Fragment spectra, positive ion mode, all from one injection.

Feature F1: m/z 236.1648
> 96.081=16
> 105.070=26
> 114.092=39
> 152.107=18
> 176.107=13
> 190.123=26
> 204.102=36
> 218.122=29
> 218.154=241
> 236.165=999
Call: The ion is C14H22NO2+. Confidence 1.00. Retention time: 232 s.
Annotated peaks: 96.081 = C6H10N+ loss of C8H12O2 | 105.070 = C8H9+ loss of C6H13NO2 | 114.092 = C6H12NO+ loss of C8H10O | 152.107 = C9H14NO+ loss of C5H8O | 176.107 = C11H14NO+ loss of C3H8O | 190.123 = C12H16NO+ loss of C2H6O | 218.154 = C14H20NO+ loss of H2O | 236.165 = C14H22NO2+ (precursor)

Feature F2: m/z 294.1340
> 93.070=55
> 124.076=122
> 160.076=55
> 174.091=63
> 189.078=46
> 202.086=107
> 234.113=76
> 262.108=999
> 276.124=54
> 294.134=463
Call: Likely formula C15H19NO5 ([M+H]+, ion C15H20NO5+). Confidence 0.85. Retention time: 234 s.
Annotated peaks: 93.070 = C7H9+ | 124.076 = C7H10NO+ loss of C8H10O4 | 160.076 = C10H10NO+ loss of C5H10O4 | 174.091 = C11H12NO+ loss of C4H8O4 | 202.086 = C12H12NO2+ loss of C3H8O3 | 234.113 = C13H16NO3+ loss of C2H4O2 | 262.108 = C14H16NO4+ loss of CH4O | 276.124 = C15H18NO4+ loss of H2O | 294.134 = C15H20NO5+ (precursor)

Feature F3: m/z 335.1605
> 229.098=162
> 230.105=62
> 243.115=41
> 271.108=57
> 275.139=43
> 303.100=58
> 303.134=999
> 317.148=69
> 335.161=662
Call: The ion is C17H23N2O5+. Confidence 0.90. Retention time: 233 s.
Annotated peaks: 229.098 = C13H13N2O2+ loss of C4H10O3 | 271.108 = C15H15N2O3+ loss of C2H8O2 | 275.139 = C15H19N2O3+ loss of C2H4O2 | 303.134 = C16H19N2O4+ loss of CH4O | 335.161 = C17H23N2O5+ (precursor)

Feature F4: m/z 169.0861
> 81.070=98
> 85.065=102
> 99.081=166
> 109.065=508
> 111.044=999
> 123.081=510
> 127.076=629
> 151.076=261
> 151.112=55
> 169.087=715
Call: The ion is C9H13O3+. Confidence 1.00. Retention time: 230 s.
Annotated peaks: 81.070 = C6H9+ loss of C3H4O3 | 85.065 = C5H9O+ loss of C4H4O2 | 99.081 = C6H11O+ loss of C3H2O2 | 109.065 = C7H9O+ loss of C2H4O2 | 111.044 = C6H7O2+ loss of C3H6O | 123.081 = C8H11O+ loss of CH2O2 | 127.076 = C7H11O2+ loss of C2H2O | 151.076 = C9H11O2+ loss of H2O | 169.087 = C9H13O3+ (precursor)

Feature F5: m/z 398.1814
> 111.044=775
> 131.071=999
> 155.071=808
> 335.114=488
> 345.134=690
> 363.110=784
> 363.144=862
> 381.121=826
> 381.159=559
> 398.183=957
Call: The ion is C19H28NO8+. Confidence 0.97. Retention time: 230 s.
Annotated peaks: 111.044 = C6H7O2+ | 131.071 = C6H11O3+ | 155.071 = C8H11O3+ | 335.114 = C17H19O7+ loss of C2H9NO | 345.134 = C19H21O6+ loss of 2 H2O + NH3 | 363.144 = C19H23O7+ loss of H2O + NH3 | 398.183 = C19H28NO8+ (precursor)

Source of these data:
Instrument: Q Exactive
Study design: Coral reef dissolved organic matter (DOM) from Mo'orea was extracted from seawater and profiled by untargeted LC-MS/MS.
This injection: run type: standard; method: Q Exactive LC-MS/MS, PPL extract
Study: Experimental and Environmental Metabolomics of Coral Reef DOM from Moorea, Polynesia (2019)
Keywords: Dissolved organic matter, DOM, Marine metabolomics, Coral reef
